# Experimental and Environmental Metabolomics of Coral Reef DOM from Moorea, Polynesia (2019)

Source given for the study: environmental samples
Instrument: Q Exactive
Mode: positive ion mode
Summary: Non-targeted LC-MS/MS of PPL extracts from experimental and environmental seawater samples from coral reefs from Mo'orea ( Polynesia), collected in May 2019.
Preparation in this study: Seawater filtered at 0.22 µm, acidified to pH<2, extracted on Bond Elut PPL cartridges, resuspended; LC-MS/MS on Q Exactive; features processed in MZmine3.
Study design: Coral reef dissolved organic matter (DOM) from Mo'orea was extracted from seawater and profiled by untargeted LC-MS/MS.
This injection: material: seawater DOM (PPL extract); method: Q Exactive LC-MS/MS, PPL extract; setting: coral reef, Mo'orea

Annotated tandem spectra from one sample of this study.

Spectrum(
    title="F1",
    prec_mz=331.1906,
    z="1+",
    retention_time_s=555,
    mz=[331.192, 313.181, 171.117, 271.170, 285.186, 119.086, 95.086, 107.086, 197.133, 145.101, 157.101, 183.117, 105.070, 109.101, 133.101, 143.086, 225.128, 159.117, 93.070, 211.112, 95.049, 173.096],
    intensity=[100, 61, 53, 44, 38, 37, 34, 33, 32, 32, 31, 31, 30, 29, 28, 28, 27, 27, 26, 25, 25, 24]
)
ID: The ion is C20H27O4+.
Assigned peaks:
m/z 331.192 precursor
m/z 313.181 C20H25O3+ (loss of H2O)
m/z 285.186 C19H25O2+ (loss of CH2O2)
m/z 271.170 C18H23O2+ (loss of C2H4O2)
m/z 225.128 C16H17O+
m/z 211.112 C15H15O+
m/z 197.133 C15H17+
m/z 183.117 C14H15+
m/z 173.096 C12H13O+
m/z 171.117 C13H15+
m/z 159.117 C12H15+
m/z 157.101 C12H13+
m/z 145.101 C11H13+
m/z 143.086 C11H11+
m/z 133.101 C10H13+
m/z 119.086 C9H11+
m/z 109.101 C8H13+
m/z 107.086 C8H11+
m/z 105.070 C8H9+
m/z 95.086 C7H11+
m/z 95.049 C6H7O+
m/z 93.070 C7H9+

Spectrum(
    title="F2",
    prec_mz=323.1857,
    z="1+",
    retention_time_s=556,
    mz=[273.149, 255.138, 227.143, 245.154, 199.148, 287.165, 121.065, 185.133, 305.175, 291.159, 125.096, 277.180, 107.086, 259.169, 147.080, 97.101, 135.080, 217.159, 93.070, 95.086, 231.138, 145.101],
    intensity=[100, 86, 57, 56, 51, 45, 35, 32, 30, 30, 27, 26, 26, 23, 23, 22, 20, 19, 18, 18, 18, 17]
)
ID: C18H27O5+; most likely C18H26O5 as [M+H]+. No structure assigned.
Assigned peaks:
m/z 305.175 C18H25O4+ (loss of H2O)
m/z 291.159 C17H23O4+ (loss of CH4O)
m/z 287.165 C18H23O3+ (loss of 2 H2O)
m/z 277.180 C17H25O3+ (loss of CH2O2)
m/z 273.149 C17H21O3+ (loss of CH6O2)
m/z 259.169 C17H23O2+ (loss of CH2O2 + H2O)
m/z 255.138 C17H19O2+ (loss of CH8O3)
m/z 245.154 C16H21O2+ (loss of C2H6O3)
m/z 231.138 C15H19O2+ (loss of C3H8O3)
m/z 227.143 C16H19O+ (loss of C2H8O4)
m/z 217.159 C15H21O+
m/z 199.148 C15H19+
m/z 185.133 C14H17+
m/z 147.080 C10H11O+
m/z 145.101 C11H13+
m/z 135.080 C9H11O+
m/z 125.096 C8H13O+
m/z 121.065 C8H9O+
m/z 107.086 C8H11+
m/z 97.101 C7H13+
m/z 95.086 C7H11+
m/z 93.070 C7H9+

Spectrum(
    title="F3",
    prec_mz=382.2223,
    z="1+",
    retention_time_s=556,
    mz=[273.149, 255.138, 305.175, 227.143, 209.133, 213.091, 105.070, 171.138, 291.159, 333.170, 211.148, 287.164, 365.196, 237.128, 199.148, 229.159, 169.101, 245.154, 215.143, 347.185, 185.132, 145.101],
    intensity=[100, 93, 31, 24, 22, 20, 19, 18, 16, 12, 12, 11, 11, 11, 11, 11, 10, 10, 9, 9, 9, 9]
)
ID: C20H32NO6+; most likely C20H28O6 as [M+NH4]+. No structure assigned.
Assigned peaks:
m/z 365.196 C20H29O6+ (loss of NH3)
m/z 347.185 C20H27O5+ (loss of H2O + NH3)
m/z 333.170 C19H25O5+ (loss of CH7NO)
m/z 305.175 C18H25O4+ (loss of C2H7NO2)
m/z 291.159 C17H23O4+ (loss of C3H9NO2)
m/z 287.164 C18H23O3+ (loss of C2H9NO3)
m/z 273.149 C17H21O3+
m/z 255.138 C17H19O2+
m/z 245.154 C16H21O2+
m/z 237.128 C17H17O+
m/z 229.159 C16H21O+
m/z 215.143 C15H19O+
m/z 209.133 C16H17+
m/z 199.148 C15H19+
m/z 185.132 C14H17+
m/z 171.138 C10H19O2+
m/z 169.101 C13H13+
m/z 145.101 C11H13+
m/z 105.070 C8H9+

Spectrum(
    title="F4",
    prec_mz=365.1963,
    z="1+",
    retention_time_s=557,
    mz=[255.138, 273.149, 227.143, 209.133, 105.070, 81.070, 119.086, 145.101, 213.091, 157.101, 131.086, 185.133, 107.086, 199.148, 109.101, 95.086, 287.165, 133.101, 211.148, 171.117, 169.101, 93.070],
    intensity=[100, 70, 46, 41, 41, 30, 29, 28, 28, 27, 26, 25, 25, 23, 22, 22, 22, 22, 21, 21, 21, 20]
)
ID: C20H29O6+; most likely C20H28O6 as [M+H]+. No structure assigned.
Assigned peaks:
m/z 287.165 C18H23O3+ (loss of C2H6O3)
m/z 273.149 C17H21O3+ (loss of C3H8O3)
m/z 255.138 C17H19O2+
m/z 227.143 C16H19O+
m/z 211.148 C16H19+
m/z 199.148 C15H19+
m/z 185.133 C14H17+
m/z 171.117 C13H15+
m/z 169.101 C13H13+
m/z 157.101 C12H13+
m/z 145.101 C11H13+
m/z 133.101 C10H13+
m/z 131.086 C10H11+
m/z 119.086 C9H11+
m/z 109.101 C8H13+
m/z 107.086 C8H11+
m/z 105.070 C8H9+
m/z 95.086 C7H11+
m/z 93.070 C7H9+
m/z 81.070 C6H9+

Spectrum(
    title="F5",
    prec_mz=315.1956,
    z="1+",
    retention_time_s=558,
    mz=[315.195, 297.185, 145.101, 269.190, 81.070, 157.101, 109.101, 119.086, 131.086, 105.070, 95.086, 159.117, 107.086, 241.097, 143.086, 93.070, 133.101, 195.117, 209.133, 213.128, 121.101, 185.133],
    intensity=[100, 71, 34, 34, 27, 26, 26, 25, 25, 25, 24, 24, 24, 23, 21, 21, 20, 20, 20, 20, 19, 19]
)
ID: Level 3: related to the [M+H-H2O]+ ion of 7-hydroxy-1,4a-dimethyl-9-oxo-7-propan-2-yl-2,3,4,4b,5,6,10,10a-octahydrophenanthrene-1-carboxylic acid, CC(C)C1(O)C=C2C(=O)CC3C(C)(C(=O)O)CCCC3(C)C2CC1, with -H2 (-2.0157 Da). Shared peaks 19, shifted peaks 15. That gives C20H27O3+. Treat the relationship as a lead only.
Assigned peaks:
m/z 315.195 precursor
m/z 297.185 C20H25O2+ (loss of H2O)
m/z 269.190 C19H25O+ (loss of CH2O2)
m/z 213.128 C15H17O+
m/z 209.133 C16H17+
m/z 195.117 C15H15+
m/z 185.133 C14H17+
m/z 159.117 C12H15+
m/z 157.101 C12H13+
m/z 145.101 C11H13+
m/z 143.086 C11H11+
m/z 133.101 C10H13+
m/z 131.086 C10H11+
m/z 121.101 C9H13+
m/z 119.086 C9H11+
m/z 109.101 C8H13+
m/z 107.086 C8H11+
m/z 105.070 C8H9+
m/z 95.086 C7H11+
m/z 93.070 C7H9+
m/z 81.070 C6H9+

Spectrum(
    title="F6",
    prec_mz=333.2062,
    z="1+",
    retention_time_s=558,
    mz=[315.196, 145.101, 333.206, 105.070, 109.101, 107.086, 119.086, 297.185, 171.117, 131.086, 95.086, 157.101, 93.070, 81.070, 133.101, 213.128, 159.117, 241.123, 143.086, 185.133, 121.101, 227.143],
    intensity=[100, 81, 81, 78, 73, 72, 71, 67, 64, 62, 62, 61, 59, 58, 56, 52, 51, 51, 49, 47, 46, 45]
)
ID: The ion is C20H29O4+.
Assigned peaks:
m/z 333.206 precursor
m/z 315.196 C20H27O3+ (loss of H2O)
m/z 297.185 C20H25O2+ (loss of 2 H2O)
m/z 227.143 C16H19O+
m/z 213.128 C15H17O+
m/z 185.133 C14H17+
m/z 171.117 C13H15+
m/z 159.117 C12H15+
m/z 157.101 C12H13+
m/z 145.101 C11H13+
m/z 143.086 C11H11+
m/z 133.101 C10H13+
m/z 131.086 C10H11+
m/z 121.101 C9H13+
m/z 119.086 C9H11+
m/z 109.101 C8H13+
m/z 107.086 C8H11+
m/z 105.070 C8H9+
m/z 95.086 C7H11+
m/z 93.070 C7H9+
m/z 81.070 C6H9+

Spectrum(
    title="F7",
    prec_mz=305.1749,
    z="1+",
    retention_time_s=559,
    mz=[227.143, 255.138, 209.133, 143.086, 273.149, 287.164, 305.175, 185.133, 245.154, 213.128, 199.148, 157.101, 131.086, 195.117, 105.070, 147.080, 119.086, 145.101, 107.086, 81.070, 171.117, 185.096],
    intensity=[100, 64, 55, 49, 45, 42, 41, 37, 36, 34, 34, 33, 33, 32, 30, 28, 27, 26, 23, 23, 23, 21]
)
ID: The ion is C18H25O4+. Co-elutes with F2, which gives this ion as a fragment: possibly formed in the source.
Assigned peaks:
m/z 305.175 precursor
m/z 287.164 C18H23O3+ (loss of H2O)
m/z 273.149 C17H21O3+ (loss of CH4O)
m/z 255.138 C17H19O2+ (loss of CH6O2)
m/z 245.154 C16H21O2+ (loss of C2H4O2)
m/z 227.143 C16H19O+ (loss of C2H6O3)
m/z 213.128 C15H17O+ (loss of C3H8O3)
m/z 209.133 C16H17+ (loss of C2H8O4)
m/z 199.148 C15H19+
m/z 195.117 C15H15+
m/z 185.133 C14H17+
m/z 185.096 C13H13O+
m/z 171.117 C13H15+
m/z 157.101 C12H13+
m/z 147.080 C10H11O+
m/z 145.101 C11H13+
m/z 143.086 C11H11+
m/z 131.086 C10H11+
m/z 119.086 C9H11+
m/z 107.086 C8H11+
m/z 105.070 C8H9+
m/z 81.070 C6H9+

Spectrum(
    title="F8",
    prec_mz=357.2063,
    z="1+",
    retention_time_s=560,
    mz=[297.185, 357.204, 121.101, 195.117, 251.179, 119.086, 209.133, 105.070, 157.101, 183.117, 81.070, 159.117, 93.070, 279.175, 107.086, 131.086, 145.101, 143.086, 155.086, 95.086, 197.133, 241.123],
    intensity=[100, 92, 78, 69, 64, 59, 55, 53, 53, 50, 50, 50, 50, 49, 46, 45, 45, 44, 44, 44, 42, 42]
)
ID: No confident match or formula.

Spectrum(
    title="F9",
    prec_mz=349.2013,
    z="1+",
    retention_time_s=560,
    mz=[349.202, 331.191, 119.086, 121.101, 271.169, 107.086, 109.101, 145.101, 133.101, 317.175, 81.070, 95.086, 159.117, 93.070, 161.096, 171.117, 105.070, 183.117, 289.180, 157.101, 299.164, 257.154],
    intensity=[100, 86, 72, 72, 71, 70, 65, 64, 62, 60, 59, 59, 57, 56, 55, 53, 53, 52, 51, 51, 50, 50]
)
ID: C20H29O5+; most likely C20H28O5 as [M+H]+. No structure assigned.
Assigned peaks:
m/z 349.202 precursor
m/z 331.191 C20H27O4+ (loss of H2O)
m/z 317.175 C19H25O4+ (loss of CH4O)
m/z 299.164 C19H23O3+ (loss of CH6O2)
m/z 289.180 C18H25O3+ (loss of C2H4O2)
m/z 271.169 C18H23O2+ (loss of C2H6O3)
m/z 257.154 C17H21O2+ (loss of C3H8O3)
m/z 183.117 C14H15+
m/z 171.117 C13H15+
m/z 161.096 C11H13O+
m/z 159.117 C12H15+
m/z 157.101 C12H13+
m/z 145.101 C11H13+
m/z 133.101 C10H13+
m/z 121.101 C9H13+
m/z 119.086 C9H11+
m/z 109.101 C8H13+
m/z 107.086 C8H11+
m/z 105.070 C8H9+
m/z 95.086 C7H11+
m/z 93.070 C7H9+
m/z 81.070 C6H9+

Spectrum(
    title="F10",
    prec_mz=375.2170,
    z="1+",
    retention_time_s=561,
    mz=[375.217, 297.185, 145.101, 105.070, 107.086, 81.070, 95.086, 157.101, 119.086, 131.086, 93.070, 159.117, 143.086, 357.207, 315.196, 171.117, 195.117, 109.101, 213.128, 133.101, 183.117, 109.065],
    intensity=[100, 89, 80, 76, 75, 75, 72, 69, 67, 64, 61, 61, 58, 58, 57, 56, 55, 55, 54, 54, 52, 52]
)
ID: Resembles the [M+H]+ spectrum of Hydrocortisone (CC12CCC(=O)C=C1CCC1C2C(O)CC2(C)C1CCC2(O)C(=O)CO, m/z 363.2166); the precursor differs by +C. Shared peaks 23, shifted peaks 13. Ion C22H31O5+, neutral C22H30O5. The link is tentative.
Assigned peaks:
m/z 375.217 precursor
m/z 297.185 C20H25O2+ (loss of C2H6O3)
m/z 213.128 C15H17O+
m/z 195.117 C15H15+
m/z 183.117 C14H15+
m/z 171.117 C13H15+
m/z 159.117 C12H15+
m/z 157.101 C12H13+
m/z 145.101 C11H13+
m/z 143.086 C11H11+
m/z 133.101 C10H13+
m/z 131.086 C10H11+
m/z 119.086 C9H11+
m/z 109.065 C7H9O+
m/z 107.086 C8H11+
m/z 105.070 C8H9+
m/z 95.086 C7H11+
m/z 93.070 C7H9+
m/z 81.070 C6H9+

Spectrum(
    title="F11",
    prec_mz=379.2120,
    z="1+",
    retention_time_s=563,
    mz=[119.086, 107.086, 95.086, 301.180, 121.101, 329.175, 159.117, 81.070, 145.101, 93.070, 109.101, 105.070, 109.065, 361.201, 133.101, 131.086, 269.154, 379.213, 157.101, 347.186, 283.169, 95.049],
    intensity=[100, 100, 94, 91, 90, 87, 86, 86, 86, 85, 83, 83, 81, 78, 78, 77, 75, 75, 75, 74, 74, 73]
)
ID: The ion is C21H31O6+.
Assigned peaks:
m/z 379.213 precursor
m/z 361.201 C21H29O5+ (loss of H2O)
m/z 347.186 C20H27O5+ (loss of CH4O)
m/z 329.175 C20H25O4+ (loss of CH6O2)
m/z 301.180 C19H25O3+ (loss of C2H6O3)
m/z 283.169 C19H23O2+ (loss of C2H8O4)
m/z 269.154 C18H21O2+
m/z 159.117 C12H15+
m/z 157.101 C12H13+
m/z 145.101 C11H13+
m/z 133.101 C10H13+
m/z 131.086 C10H11+
m/z 121.101 C9H13+
m/z 119.086 C9H11+
m/z 109.101 C8H13+
m/z 109.065 C7H9O+
m/z 107.086 C8H11+
m/z 105.070 C8H9+
m/z 95.086 C7H11+
m/z 95.049 C6H7O+
m/z 93.070 C7H9+
m/z 81.070 C6H9+

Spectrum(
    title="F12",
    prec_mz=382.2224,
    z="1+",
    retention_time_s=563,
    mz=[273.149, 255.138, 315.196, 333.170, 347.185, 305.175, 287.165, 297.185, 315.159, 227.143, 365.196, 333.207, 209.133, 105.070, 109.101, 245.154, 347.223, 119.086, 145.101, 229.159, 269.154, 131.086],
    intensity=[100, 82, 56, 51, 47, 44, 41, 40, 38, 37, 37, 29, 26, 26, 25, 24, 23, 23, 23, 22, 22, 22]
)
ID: C20H32NO6+; most likely C20H28O6 as [M+NH4]+. No structure assigned.
Assigned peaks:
m/z 365.196 C20H29O6+ (loss of NH3)
m/z 347.185 C20H27O5+ (loss of H2O + NH3)
m/z 333.170 C19H25O5+ (loss of CH7NO)
m/z 315.159 C19H23O4+ (loss of CH9NO2)
m/z 305.175 C18H25O4+ (loss of C2H7NO2)
m/z 287.165 C18H23O3+ (loss of C2H9NO3)
m/z 273.149 C17H21O3+
m/z 269.154 C18H21O2+
m/z 255.138 C17H19O2+
m/z 245.154 C16H21O2+
m/z 229.159 C16H21O+
m/z 209.133 C16H17+
m/z 145.101 C11H13+
m/z 131.086 C10H11+
m/z 119.086 C9H11+
m/z 109.101 C8H13+
m/z 105.070 C8H9+

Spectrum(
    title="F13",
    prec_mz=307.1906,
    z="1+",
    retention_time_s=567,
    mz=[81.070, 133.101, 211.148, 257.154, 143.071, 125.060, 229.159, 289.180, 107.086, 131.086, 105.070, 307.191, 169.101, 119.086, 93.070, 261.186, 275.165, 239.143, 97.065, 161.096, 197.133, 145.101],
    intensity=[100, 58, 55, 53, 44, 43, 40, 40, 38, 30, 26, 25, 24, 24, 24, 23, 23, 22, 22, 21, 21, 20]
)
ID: The ion is C18H27O4+.
Assigned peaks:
m/z 307.191 precursor
m/z 289.180 C18H25O3+ (loss of H2O)
m/z 275.165 C17H23O3+ (loss of CH4O)
m/z 261.186 C17H25O2+ (loss of CH2O2)
m/z 257.154 C17H21O2+ (loss of CH6O2)
m/z 239.143 C17H19O+ (loss of CH8O3)
m/z 229.159 C16H21O+ (loss of C2H6O3)
m/z 211.148 C16H19+ (loss of C2H8O4)
m/z 197.133 C15H17+
m/z 161.096 C11H13O+
m/z 145.101 C11H13+
m/z 143.071 C7H11O3+
m/z 133.101 C10H13+
m/z 131.086 C10H11+
m/z 125.060 C7H9O2+
m/z 119.086 C9H11+
m/z 107.086 C8H11+
m/z 105.070 C8H9+
m/z 97.065 C6H9O+
m/z 93.070 C7H9+
m/z 81.070 C6H9+

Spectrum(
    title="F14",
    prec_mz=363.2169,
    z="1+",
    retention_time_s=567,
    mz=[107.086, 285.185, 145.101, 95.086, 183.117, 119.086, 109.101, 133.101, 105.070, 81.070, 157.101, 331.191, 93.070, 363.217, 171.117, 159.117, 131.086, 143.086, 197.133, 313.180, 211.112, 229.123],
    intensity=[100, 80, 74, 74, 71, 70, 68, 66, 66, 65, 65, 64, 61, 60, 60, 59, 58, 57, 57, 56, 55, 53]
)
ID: C21H31O5+; most likely C21H30O5 as [M+H]+. No structure assigned.
Assigned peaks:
m/z 363.217 precursor
m/z 331.191 C20H27O4+ (loss of CH4O)
m/z 313.180 C20H25O3+ (loss of CH6O2)
m/z 285.185 C19H25O2+ (loss of C2H6O3)
m/z 229.123 C15H17O2+
m/z 197.133 C15H17+
m/z 183.117 C14H15+
m/z 171.117 C13H15+
m/z 159.117 C12H15+
m/z 157.101 C12H13+
m/z 145.101 C11H13+
m/z 143.086 C11H11+
m/z 133.101 C10H13+
m/z 131.086 C10H11+
m/z 119.086 C9H11+
m/z 109.101 C8H13+
m/z 107.086 C8H11+
m/z 105.070 C8H9+
m/z 95.086 C7H11+
m/z 93.070 C7H9+
m/z 81.070 C6H9+

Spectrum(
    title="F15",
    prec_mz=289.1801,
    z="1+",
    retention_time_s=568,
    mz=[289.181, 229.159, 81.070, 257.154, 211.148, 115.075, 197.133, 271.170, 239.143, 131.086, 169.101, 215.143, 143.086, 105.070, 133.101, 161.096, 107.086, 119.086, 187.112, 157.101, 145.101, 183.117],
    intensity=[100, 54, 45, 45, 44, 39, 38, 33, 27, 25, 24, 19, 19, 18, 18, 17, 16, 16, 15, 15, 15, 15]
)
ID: The ion is C18H25O3+.
Assigned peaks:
m/z 289.181 precursor
m/z 271.170 C18H23O2+ (loss of H2O)
m/z 257.154 C17H21O2+ (loss of CH4O)
m/z 239.143 C17H19O+ (loss of CH6O2)
m/z 229.159 C16H21O+ (loss of C2H4O2)
m/z 215.143 C15H19O+ (loss of C3H6O2)
m/z 211.148 C16H19+ (loss of C2H6O3)
m/z 197.133 C15H17+ (loss of C3H8O3)
m/z 187.112 C13H15O+
m/z 183.117 C14H15+
m/z 169.101 C13H13+
m/z 161.096 C11H13O+
m/z 157.101 C12H13+
m/z 145.101 C11H13+
m/z 143.086 C11H11+
m/z 133.101 C10H13+
m/z 131.086 C10H11+
m/z 119.086 C9H11+
m/z 115.075 C6H11O2+
m/z 107.086 C8H11+
m/z 105.070 C8H9+
m/z 81.070 C6H9+

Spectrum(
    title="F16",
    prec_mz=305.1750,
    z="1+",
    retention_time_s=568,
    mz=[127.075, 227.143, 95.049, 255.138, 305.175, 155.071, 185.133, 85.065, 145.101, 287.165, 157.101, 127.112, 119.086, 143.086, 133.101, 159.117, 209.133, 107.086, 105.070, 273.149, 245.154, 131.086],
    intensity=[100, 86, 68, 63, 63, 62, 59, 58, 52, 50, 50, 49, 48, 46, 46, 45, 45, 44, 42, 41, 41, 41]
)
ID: The ion is C18H25O4+.
Assigned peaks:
m/z 305.175 precursor
m/z 287.165 C18H23O3+ (loss of H2O)
m/z 273.149 C17H21O3+ (loss of CH4O)
m/z 255.138 C17H19O2+ (loss of CH6O2)
m/z 245.154 C16H21O2+ (loss of C2H4O2)
m/z 227.143 C16H19O+ (loss of C2H6O3)
m/z 209.133 C16H17+ (loss of C2H8O4)
m/z 185.133 C14H17+
m/z 159.117 C12H15+
m/z 157.101 C12H13+
m/z 155.071 C8H11O3+
m/z 145.101 C11H13+
m/z 143.086 C11H11+
m/z 133.101 C10H13+
m/z 131.086 C10H11+
m/z 127.112 C8H15O+
m/z 127.075 C7H11O2+
m/z 119.086 C9H11+
m/z 107.086 C8H11+
m/z 105.070 C8H9+
m/z 95.049 C6H7O+
m/z 85.065 C5H9O+

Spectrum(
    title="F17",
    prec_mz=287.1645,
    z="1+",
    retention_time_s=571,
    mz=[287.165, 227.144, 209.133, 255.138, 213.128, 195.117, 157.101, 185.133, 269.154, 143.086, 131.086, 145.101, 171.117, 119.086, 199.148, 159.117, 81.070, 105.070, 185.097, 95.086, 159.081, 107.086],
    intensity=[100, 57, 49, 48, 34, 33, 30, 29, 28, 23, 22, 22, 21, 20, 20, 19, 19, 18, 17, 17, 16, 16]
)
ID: The ion is C18H23O3+.
Assigned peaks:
m/z 287.165 precursor
m/z 269.154 C18H21O2+ (loss of H2O)
m/z 255.138 C17H19O2+ (loss of CH4O)
m/z 227.144 C16H19O+ (loss of C2H4O2)
m/z 213.128 C15H17O+ (loss of C3H6O2)
m/z 209.133 C16H17+ (loss of C2H6O3)
m/z 199.148 C15H19+ (loss of C3H4O3)
m/z 195.117 C15H15+ (loss of C3H8O3)
m/z 185.133 C14H17+
m/z 185.097 C13H13O+
m/z 171.117 C13H15+
m/z 159.117 C12H15+
m/z 159.081 C11H11O+
m/z 157.101 C12H13+
m/z 145.101 C11H13+
m/z 143.086 C11H11+
m/z 131.086 C10H11+
m/z 119.086 C9H11+
m/z 107.086 C8H11+
m/z 105.070 C8H9+
m/z 95.086 C7H11+
m/z 81.070 C6H9+

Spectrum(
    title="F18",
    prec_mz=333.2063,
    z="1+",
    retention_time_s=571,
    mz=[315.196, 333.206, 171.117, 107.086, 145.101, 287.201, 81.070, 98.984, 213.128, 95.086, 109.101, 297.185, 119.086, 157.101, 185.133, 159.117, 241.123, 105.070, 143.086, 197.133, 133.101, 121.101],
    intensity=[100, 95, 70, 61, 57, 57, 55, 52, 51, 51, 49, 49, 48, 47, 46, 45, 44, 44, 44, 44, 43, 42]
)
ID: The ion is C20H29O4+.
Assigned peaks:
m/z 333.206 precursor
m/z 315.196 C20H27O3+ (loss of H2O)
m/z 297.185 C20H25O2+ (loss of 2 H2O)
m/z 287.201 C19H27O2+ (loss of CH2O2)
m/z 213.128 C15H17O+
m/z 197.133 C15H17+
m/z 185.133 C14H17+
m/z 171.117 C13H15+
m/z 159.117 C12H15+
m/z 157.101 C12H13+
m/z 145.101 C11H13+
m/z 143.086 C11H11+
m/z 133.101 C10H13+
m/z 121.101 C9H13+
m/z 119.086 C9H11+
m/z 109.101 C8H13+
m/z 107.086 C8H11+
m/z 105.070 C8H9+
m/z 95.086 C7H11+
m/z 81.070 C6H9+

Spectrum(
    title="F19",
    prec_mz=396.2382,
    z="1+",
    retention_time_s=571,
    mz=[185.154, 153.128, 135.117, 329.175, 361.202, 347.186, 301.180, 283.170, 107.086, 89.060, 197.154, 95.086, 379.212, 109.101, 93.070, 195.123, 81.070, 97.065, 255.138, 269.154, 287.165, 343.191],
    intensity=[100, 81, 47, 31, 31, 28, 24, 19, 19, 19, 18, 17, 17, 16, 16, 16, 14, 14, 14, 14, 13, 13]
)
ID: C21H34NO6+; most likely C21H30O6 as [M+NH4]+. No structure assigned.
Assigned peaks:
m/z 379.212 C21H31O6+ (loss of NH3)
m/z 361.202 C21H29O5+ (loss of H2O + NH3)
m/z 347.186 C20H27O5+ (loss of CH7NO)
m/z 343.191 C21H27O4+ (loss of 2 H2O + NH3)
m/z 329.175 C20H25O4+ (loss of CH9NO2)
m/z 301.180 C19H25O3+ (loss of C2H9NO3)
m/z 287.165 C18H23O3+
m/z 283.170 C19H23O2+
m/z 269.154 C18H21O2+
m/z 197.154 C12H21O2+
m/z 195.123 C8H19O5+
m/z 185.154 C11H21O2+
m/z 153.128 C10H17O+
m/z 135.117 C10H15+
m/z 109.101 C8H13+
m/z 107.086 C8H11+
m/z 97.065 C6H9O+
m/z 95.086 C7H11+
m/z 93.070 C7H9+
m/z 81.070 C6H9+

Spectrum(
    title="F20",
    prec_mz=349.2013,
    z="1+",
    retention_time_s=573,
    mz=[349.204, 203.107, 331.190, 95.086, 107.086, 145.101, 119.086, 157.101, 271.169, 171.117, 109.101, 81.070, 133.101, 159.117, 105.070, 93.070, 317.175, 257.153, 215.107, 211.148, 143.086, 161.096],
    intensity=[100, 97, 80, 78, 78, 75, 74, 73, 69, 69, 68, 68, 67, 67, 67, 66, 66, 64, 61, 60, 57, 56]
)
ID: The ion is C20H29O5+.
Assigned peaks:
m/z 349.204 precursor
m/z 331.190 C20H27O4+ (loss of H2O)
m/z 317.175 C19H25O4+ (loss of CH4O)
m/z 271.169 C18H23O2+ (loss of C2H6O3)
m/z 257.153 C17H21O2+ (loss of C3H8O3)
m/z 215.107 C14H15O2+
m/z 211.148 C16H19+
m/z 203.107 C13H15O2+
m/z 171.117 C13H15+
m/z 161.096 C11H13O+
m/z 159.117 C12H15+
m/z 157.101 C12H13+
m/z 145.101 C11H13+
m/z 143.086 C11H11+
m/z 133.101 C10H13+
m/z 119.086 C9H11+
m/z 109.101 C8H13+
m/z 107.086 C8H11+
m/z 105.070 C8H9+
m/z 95.086 C7H11+
m/z 93.070 C7H9+
m/z 81.070 C6H9+

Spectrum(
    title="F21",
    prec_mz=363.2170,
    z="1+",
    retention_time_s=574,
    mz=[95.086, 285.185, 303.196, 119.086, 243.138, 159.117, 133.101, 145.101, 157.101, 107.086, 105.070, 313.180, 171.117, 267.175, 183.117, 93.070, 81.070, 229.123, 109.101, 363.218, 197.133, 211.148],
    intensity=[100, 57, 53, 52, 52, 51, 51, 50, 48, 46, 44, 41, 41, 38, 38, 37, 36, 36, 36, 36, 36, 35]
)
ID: C21H31O5+; most likely C21H30O5 as [M+H]+. No structure assigned.
Assigned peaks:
m/z 363.218 precursor
m/z 313.180 C20H25O3+ (loss of CH6O2)
m/z 303.196 C19H27O3+ (loss of C2H4O2)
m/z 285.185 C19H25O2+ (loss of C2H6O3)
m/z 267.175 C19H23O+ (loss of C2H8O4)
m/z 243.138 C16H19O2+
m/z 229.123 C15H17O2+
m/z 211.148 C16H19+
m/z 197.133 C15H17+
m/z 183.117 C14H15+
m/z 171.117 C13H15+
m/z 159.117 C12H15+
m/z 157.101 C12H13+
m/z 145.101 C11H13+
m/z 133.101 C10H13+
m/z 119.086 C9H11+
m/z 109.101 C8H13+
m/z 107.086 C8H11+
m/z 105.070 C8H9+
m/z 95.086 C7H11+
m/z 93.070 C7H9+
m/z 81.070 C6H9+

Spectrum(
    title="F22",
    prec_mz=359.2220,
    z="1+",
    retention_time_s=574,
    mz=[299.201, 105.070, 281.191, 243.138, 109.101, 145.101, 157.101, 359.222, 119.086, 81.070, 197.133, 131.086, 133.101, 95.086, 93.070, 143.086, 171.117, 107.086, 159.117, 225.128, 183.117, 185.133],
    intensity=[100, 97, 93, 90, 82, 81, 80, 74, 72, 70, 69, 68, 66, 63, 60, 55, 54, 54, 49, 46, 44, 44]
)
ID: The ion is C22H31O4+.
Assigned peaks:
m/z 359.222 precursor
m/z 299.201 C20H27O2+ (loss of C2H4O2)
m/z 281.191 C20H25O+ (loss of C2H6O3)
m/z 243.138 C16H19O2+
m/z 225.128 C16H17O+
m/z 197.133 C15H17+
m/z 185.133 C14H17+
m/z 183.117 C14H15+
m/z 171.117 C13H15+
m/z 159.117 C12H15+
m/z 157.101 C12H13+
m/z 145.101 C11H13+
m/z 143.086 C11H11+
m/z 133.101 C10H13+
m/z 131.086 C10H11+
m/z 119.086 C9H11+
m/z 109.101 C8H13+
m/z 107.086 C8H11+
m/z 105.070 C8H9+
m/z 95.086 C7H11+
m/z 93.070 C7H9+
m/z 81.070 C6H9+

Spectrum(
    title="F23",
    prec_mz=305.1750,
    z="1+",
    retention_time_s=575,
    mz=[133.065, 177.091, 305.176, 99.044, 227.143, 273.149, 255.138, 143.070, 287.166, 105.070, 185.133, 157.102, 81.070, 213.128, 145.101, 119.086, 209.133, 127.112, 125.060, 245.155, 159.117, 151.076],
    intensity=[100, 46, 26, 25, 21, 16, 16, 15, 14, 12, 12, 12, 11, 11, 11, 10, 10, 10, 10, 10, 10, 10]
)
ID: The ion is C18H25O4+.
Assigned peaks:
m/z 305.176 precursor
m/z 287.166 C18H23O3+ (loss of H2O)
m/z 273.149 C17H21O3+ (loss of CH4O)
m/z 255.138 C17H19O2+ (loss of CH6O2)
m/z 245.155 C16H21O2+ (loss of C2H4O2)
m/z 227.143 C16H19O+ (loss of C2H6O3)
m/z 213.128 C15H17O+ (loss of C3H8O3)
m/z 209.133 C16H17+ (loss of C2H8O4)
m/z 185.133 C14H17+
m/z 177.091 C11H13O2+
m/z 159.117 C12H15+
m/z 157.102 C12H13+
m/z 151.076 C9H11O2+
m/z 145.101 C11H13+
m/z 143.070 C7H11O3+
m/z 133.065 C9H9O+
m/z 127.112 C8H15O+
m/z 125.060 C7H9O2+
m/z 119.086 C9H11+
m/z 105.070 C8H9+
m/z 99.044 C5H7O2+
m/z 81.070 C6H9+

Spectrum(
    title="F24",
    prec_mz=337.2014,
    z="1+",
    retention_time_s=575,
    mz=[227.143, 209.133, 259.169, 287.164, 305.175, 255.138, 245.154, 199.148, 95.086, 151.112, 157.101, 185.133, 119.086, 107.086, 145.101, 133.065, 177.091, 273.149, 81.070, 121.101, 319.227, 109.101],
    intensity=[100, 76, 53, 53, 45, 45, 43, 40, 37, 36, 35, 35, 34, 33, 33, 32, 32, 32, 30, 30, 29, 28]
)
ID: The ion is C19H29O5+.
Assigned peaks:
m/z 305.175 C18H25O4+ (loss of CH4O)
m/z 287.164 C18H23O3+ (loss of CH6O2)
m/z 273.149 C17H21O3+ (loss of C2H8O2)
m/z 259.169 C17H23O2+ (loss of C2H6O3)
m/z 255.138 C17H19O2+ (loss of C2H10O3)
m/z 245.154 C16H21O2+ (loss of C3H8O3)
m/z 227.143 C16H19O+
m/z 209.133 C16H17+
m/z 199.148 C15H19+
m/z 185.133 C14H17+
m/z 177.091 C11H13O2+
m/z 157.101 C12H13+
m/z 151.112 C10H15O+
m/z 145.101 C11H13+
m/z 133.065 C9H9O+
m/z 121.101 C9H13+
m/z 119.086 C9H11+
m/z 109.101 C8H13+
m/z 107.086 C8H11+
m/z 95.086 C7H11+
m/z 81.070 C6H9+

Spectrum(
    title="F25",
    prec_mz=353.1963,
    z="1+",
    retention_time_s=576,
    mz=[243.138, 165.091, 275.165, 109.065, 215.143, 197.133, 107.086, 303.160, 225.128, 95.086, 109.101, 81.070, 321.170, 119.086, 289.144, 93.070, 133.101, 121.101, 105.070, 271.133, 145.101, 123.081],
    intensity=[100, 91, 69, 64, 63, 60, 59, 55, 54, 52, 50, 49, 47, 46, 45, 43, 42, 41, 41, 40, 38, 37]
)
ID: The ion is C19H29O6+.
Assigned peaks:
m/z 321.170 C18H25O5+ (loss of CH4O)
m/z 303.160 C18H23O4+ (loss of CH6O2)
m/z 289.144 C17H21O4+ (loss of C2H8O2)
m/z 275.165 C17H23O3+ (loss of C2H6O3)
m/z 271.133 C17H19O3+ (loss of C2H10O3)
m/z 243.138 C16H19O2+
m/z 225.128 C16H17O+
m/z 215.143 C15H19O+
m/z 165.091 C10H13O2+
m/z 145.101 C11H13+
m/z 133.101 C10H13+
m/z 123.081 C8H11O+
m/z 121.101 C9H13+
m/z 119.086 C9H11+
m/z 109.101 C8H13+
m/z 109.065 C7H9O+
m/z 107.086 C8H11+
m/z 105.070 C8H9+
m/z 95.086 C7H11+
m/z 93.070 C7H9+
m/z 81.070 C6H9+
